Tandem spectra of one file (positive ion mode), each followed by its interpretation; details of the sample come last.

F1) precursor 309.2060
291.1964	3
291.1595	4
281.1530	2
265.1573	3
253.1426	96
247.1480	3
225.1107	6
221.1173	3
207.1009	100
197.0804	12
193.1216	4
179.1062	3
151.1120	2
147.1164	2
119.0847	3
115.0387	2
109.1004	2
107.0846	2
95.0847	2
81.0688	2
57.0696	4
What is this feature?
Ion formula C18H29O4+; adduct and structure open. (p = 0.99). Observed at 534 s.
Peaks:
  197.0804 = C10H13O4+
  207.1009 = C12H15O3+
  225.1107 = C12H17O4+ loss of C6H12
  253.1426 = C14H21O4+ loss of C4H8

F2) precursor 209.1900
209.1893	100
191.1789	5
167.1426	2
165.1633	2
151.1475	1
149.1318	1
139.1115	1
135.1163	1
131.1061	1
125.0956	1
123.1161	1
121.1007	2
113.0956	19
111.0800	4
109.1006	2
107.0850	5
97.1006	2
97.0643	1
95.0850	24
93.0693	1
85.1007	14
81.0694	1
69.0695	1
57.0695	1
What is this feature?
Ion formula C14H25O+; adduct and structure open. (p = 1.00). Observed at 592 s.
Peaks:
  81.0694 = C6H9+
  85.1007 = C6H13+
  93.0693 = C7H9+
  95.0850 = C7H11+
  97.1006 = C7H13+
  107.0850 = C8H11+
  109.1006 = C8H13+
  111.0800 = C7H11O+ loss of C7H14
  113.0956 = C7H13O+ loss of C7H12
  121.1007 = C9H13+ loss of C5H12O
  125.0956 = C8H13O+ loss of C6H12
  135.1163 = C10H15+ loss of C4H10O
  165.1633 = C12H21+ loss of C2H4O
  167.1426 = C11H19O+ loss of C3H6
  191.1789 = C14H23+ loss of H2O
  209.1893 = C14H25O+ precursor

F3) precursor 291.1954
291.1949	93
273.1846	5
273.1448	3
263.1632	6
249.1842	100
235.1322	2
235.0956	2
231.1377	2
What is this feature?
Ion formula C18H27O3+; adduct and structure open. (p = 1.00). Observed at 549 s.
Peaks:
  249.1842 = C16H25O2+ loss of C2H2O
  263.1632 = C16H23O3+ loss of C2H4
  273.1846 = C18H25O2+ loss of H2O
  291.1949 = C18H27O3+ precursor

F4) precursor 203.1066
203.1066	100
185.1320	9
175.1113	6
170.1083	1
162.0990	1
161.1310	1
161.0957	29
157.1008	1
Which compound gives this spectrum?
Ion formula C13H15O2+; adduct and structure open. (p = 1.00). Observed at 567 s.
Peaks:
  161.0957 = C11H13O+ loss of C2H2O
  175.1113 = C12H15O+ loss of CO
  203.1066 = C13H15O2+ precursor

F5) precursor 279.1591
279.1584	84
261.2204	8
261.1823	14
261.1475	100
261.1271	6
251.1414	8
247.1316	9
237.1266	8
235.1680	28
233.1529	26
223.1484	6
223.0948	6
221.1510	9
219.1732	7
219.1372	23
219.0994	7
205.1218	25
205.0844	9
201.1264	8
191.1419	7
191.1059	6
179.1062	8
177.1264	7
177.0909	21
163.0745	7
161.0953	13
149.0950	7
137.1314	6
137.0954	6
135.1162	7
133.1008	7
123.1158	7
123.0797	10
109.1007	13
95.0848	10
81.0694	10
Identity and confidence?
Ion formula C16H23O4+; adduct and structure open. (p = 0.99). Observed at 529 s.
Peaks:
  81.0694 = C6H9+
  95.0848 = C7H11+
  109.1007 = C8H13+
  123.0797 = C8H11O+
  123.1158 = C9H15+
  133.1008 = C10H13+
  135.1162 = C10H15+
  137.0954 = C9H13O+
  137.1314 = C10H17+
  149.0950 = C10H13O+
  161.0953 = C11H13O+
  163.0745 = C10H11O2+
  177.0909 = C11H13O2+
  177.1264 = C12H17O+
  179.1062 = C11H15O2+
  191.1059 = C12H15O2+ loss of C4H8O2
  191.1419 = C13H19O+ loss of C3H4O3
  201.1264 = C14H17O+ loss of C2H6O3
  205.0844 = C12H13O3+ loss of C4H10O
  205.1218 = C13H17O2+ loss of C3H6O2
  219.1372 = C14H19O2+ loss of C2H4O2
  223.0948 = C12H15O4+ loss of C4H8
  233.1529 = C15H21O2+ loss of CH2O2
  235.1680 = C15H23O2+ loss of CO2
  247.1316 = C15H19O3+ loss of CH4O
  261.1475 = C16H21O3+ loss of H2O
  279.1584 = C16H23O4+ precursor

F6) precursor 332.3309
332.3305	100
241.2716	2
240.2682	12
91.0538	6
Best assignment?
[M]+ of C23H42N: Benzyl-dimethyl-tetradecylammonium, CCCCCCCCCCCCCC[N+](C)(C)Cc1ccccc1, or an isomer much like it. Class: Benzene and substituted derivatives. (p = 0.97). Observed at 555 s.
Ranked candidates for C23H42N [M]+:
  Benzyl-dimethyl-tetradecylammonium, CCCCCCCCCCCCCC[N+](C)(C)Cc1ccccc1, p=97%
  other, p=3%
Peaks:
  91.0538 = C7H7+
  240.2682 = C16H34N+ loss of C7H8
  332.3305 = C23H42N+ precursor

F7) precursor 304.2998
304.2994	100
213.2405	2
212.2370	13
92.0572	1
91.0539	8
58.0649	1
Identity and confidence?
[M]+ of C21H38N: Benzododecinium, CCCCCCCCCCCC[N+](C)(C)Cc1ccccc1, or an isomer much like it. Class: Benzene and substituted derivatives. (p = 0.93). Observed at 524 s.
Ranked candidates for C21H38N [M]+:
  Benzododecinium, CCCCCCCCCCCC[N+](C)(C)Cc1ccccc1, p=93%
  other, p=7%
Peaks:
  58.0649 = C3H8N+
  91.0539 = C7H7+
  212.2370 = C14H30N+ loss of C7H8
  304.2994 = C21H38N+ precursor

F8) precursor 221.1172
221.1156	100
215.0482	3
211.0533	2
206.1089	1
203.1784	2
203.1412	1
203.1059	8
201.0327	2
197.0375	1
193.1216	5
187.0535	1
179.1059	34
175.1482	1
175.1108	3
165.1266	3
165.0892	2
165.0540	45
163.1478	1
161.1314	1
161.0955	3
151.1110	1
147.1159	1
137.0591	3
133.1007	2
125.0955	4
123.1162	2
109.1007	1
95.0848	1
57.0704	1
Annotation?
Ion formula C13H17O3+; adduct and structure open. (p = 1.00). Observed at 581 s.
Peaks:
  123.1162 = C9H15+ loss of C4H2O3
  125.0955 = C8H13O+ loss of C5H4O2
  137.0591 = C8H9O2+ loss of C5H8O
  161.0955 = C11H13O+ loss of C2H4O2
  165.0540 = C9H9O3+ loss of C4H8
  165.1266 = C11H17O+ loss of C2O2
  175.1108 = C12H15O+ loss of CH2O2
  179.1059 = C11H15O2+ loss of C2H2O
  193.1216 = C12H17O2+ loss of CO
  203.1059 = C13H15O2+ loss of H2O
  221.1156 = C13H17O3+ precursor

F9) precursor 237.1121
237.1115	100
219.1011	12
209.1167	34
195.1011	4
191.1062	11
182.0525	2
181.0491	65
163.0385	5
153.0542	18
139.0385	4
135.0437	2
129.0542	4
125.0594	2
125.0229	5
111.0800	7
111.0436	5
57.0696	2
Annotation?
Ion formula C13H17O4+; adduct and structure open. (p = 1.00). Observed at 542 s.
Peaks:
  111.0436 = C6H7O2+
  111.0800 = C7H11O+
  125.0229 = C6H5O3+
  129.0542 = C6H9O3+
  139.0385 = C7H7O3+ loss of C6H10O
  153.0542 = C8H9O3+ loss of C5H8O
  163.0385 = C9H7O3+ loss of C4H10O
  181.0491 = C9H9O4+ loss of C4H8
  191.1062 = C12H15O2+ loss of CH2O2
  195.1011 = C11H15O3+ loss of C2H2O
  209.1167 = C12H17O3+ loss of CO
  219.1011 = C13H15O3+ loss of H2O
  237.1115 = C13H17O4+ precursor

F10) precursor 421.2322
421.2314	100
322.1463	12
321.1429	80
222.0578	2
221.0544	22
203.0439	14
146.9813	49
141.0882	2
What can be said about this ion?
Ion C18H39NaO7P+, likely [M+Na]+ of C18H39O7P; structure open. (p = 1.00). Observed at 573 s.
Ranked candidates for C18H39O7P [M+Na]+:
  Tri(butoxyethyl)phosphate, CCCCOCCOP(=O)(OCCOCCCC)OCCOCCCC, p=17%
  other, p=83%
Peaks:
  146.9813 = C2H5NaO4P+
  203.0439 = C6H13NaO4P+
  221.0544 = C6H15NaO5P+
  321.1429 = C12H27NaO6P+
  421.2314 = C18H39NaO7P+ precursor

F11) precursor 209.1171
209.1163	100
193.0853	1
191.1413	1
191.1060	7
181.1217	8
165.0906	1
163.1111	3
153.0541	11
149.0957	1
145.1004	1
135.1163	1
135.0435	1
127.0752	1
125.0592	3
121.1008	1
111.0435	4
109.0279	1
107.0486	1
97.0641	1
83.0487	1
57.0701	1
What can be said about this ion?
Ion formula C12H17O3+; adduct and structure open. (p = 1.00). Observed at 545 s.
Peaks:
  57.0701 = C4H9+
  83.0487 = C5H7O+
  97.0641 = C6H9O+
  107.0486 = C7H7O+
  109.0279 = C6H5O2+
  111.0435 = C6H7O2+ loss of C6H10O
  121.1008 = C9H13+ loss of C3H4O3
  125.0592 = C7H9O2+ loss of C5H8O
  127.0752 = C7H11O2+ loss of C5H6O
  135.0435 = C8H7O2+ loss of C4H10O
  135.1163 = C10H15+ loss of C2H2O3
  145.1004 = C11H13+ loss of CH2O2 + H2O
  149.0957 = C10H13O+ loss of C2H4O2
  153.0541 = C8H9O3+ loss of C4H8
  163.1111 = C11H15O+ loss of CH2O2
  165.0906 = C10H13O2+ loss of C2H4O
  181.1217 = C11H17O2+ loss of CO
  191.1060 = C12H15O2+ loss of H2O
  193.0853 = C11H13O3+ loss of CH4
  209.1163 = C12H17O3+ precursor

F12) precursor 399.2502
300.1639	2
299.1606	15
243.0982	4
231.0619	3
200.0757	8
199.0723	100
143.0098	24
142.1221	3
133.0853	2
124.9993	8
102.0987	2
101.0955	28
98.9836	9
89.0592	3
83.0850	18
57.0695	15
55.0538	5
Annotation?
Putatively Tri(butoxyethyl)phosphate (C18H39O7P, [M+H]+): CCCCOCCOP(=O)(OCCOCCCC)OCCOCCCC. Observed at 573 s.
Peaks:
  57.0695 = C4H9+
  83.0850 = C6H11+
  98.9836 = H4O4P+
  101.0955 = C6H13O+
  124.9993 = C2H6O4P+
  143.0098 = C2H8O5P+
  199.0723 = C6H16O5P+
  243.0982 = C8H20O6P+
  299.1606 = C12H28O6P+

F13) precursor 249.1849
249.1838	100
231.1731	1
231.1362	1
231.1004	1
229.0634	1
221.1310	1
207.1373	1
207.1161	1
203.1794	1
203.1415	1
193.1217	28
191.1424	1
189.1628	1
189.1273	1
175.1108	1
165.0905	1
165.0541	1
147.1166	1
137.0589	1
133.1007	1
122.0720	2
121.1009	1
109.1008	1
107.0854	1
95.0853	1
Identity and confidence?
Ion formula C16H25O2+; adduct and structure open. (p = 1.00). Observed at 566 s.
Peaks:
  137.0589 = C8H9O2+
  175.1108 = C12H15O+ loss of C4H10O
  193.1217 = C12H17O2+ loss of C4H8
  231.1731 = C16H23O+ loss of H2O
  249.1838 = C16H25O2+ precursor

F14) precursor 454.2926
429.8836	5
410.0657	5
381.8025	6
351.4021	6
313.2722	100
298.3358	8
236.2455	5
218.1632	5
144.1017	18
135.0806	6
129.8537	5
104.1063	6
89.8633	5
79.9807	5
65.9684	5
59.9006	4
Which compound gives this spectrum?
Fragments are those of a lysophosphatidylethanolamine. Mass fits LPE 16:0, C21H44NO7P, as [M+H]+. Observed at 549 s.
Peaks:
  135.0806 = C9H11O+
  144.1017 = C7H14NO2+
  313.2722 = C19H37O3+

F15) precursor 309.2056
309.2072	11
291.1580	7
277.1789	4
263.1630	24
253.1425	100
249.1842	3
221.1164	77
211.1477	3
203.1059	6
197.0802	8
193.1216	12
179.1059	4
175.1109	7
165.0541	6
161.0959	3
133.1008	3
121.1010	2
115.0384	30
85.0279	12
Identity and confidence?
Ion formula C18H29O4+; adduct and structure open. (p = 0.99). Observed at 562 s.
Peaks:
  85.0279 = C4H5O2+
  115.0384 = C5H7O3+
  165.0541 = C9H9O3+
  175.1109 = C12H15O+
  179.1059 = C11H15O2+
  193.1216 = C12H17O2+
  197.0802 = C10H13O4+
  221.1164 = C13H17O3+ loss of C5H12O
  253.1425 = C14H21O4+ loss of C4H8
  263.1630 = C16H23O3+ loss of C2H6O
  277.1789 = C17H25O3+ loss of CH4O
  309.2072 = C18H29O4+ precursor

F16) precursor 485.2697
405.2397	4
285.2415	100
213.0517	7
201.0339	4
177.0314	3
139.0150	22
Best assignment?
No annotation. Observed at 518 s.

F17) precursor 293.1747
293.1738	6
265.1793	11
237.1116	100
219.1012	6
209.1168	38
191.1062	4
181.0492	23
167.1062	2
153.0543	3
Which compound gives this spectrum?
Ion C17H25O4+, likely [M+H]+ of C17H24O4; structure open. (p = 0.82). Observed at 541 s.
Peaks:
  181.0492 = C9H9O4+
  209.1168 = C12H17O3+ loss of C5H8O
  219.1012 = C13H15O3+ loss of C4H10O
  237.1116 = C13H17O4+ loss of C4H8
  265.1793 = C16H25O3+ loss of CO
  293.1738 = C17H25O4+ precursor

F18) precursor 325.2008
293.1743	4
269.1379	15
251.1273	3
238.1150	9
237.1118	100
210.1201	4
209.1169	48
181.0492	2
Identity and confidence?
Ion C18H29O5+, likely [M+H]+ of C18H28O5; structure open. (p = 0.82). Observed at 545 s.
Peaks:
  209.1169 = C12H17O3+
  237.1118 = C13H17O4+ loss of C5H12O
  269.1379 = C14H21O5+ loss of C4H8

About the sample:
Source given for the study: environmental samples
MS platform: LTQ Orbitrap Elite
Sample: method: LC-MS/MS positive mode, LTQ Orbitrap Elite; material: seawater or river water; extract: PPL solid-phase extraction; setting: pier ocean water; latitude and longitude as deposited: 32.87 N, 117.26 W
Project: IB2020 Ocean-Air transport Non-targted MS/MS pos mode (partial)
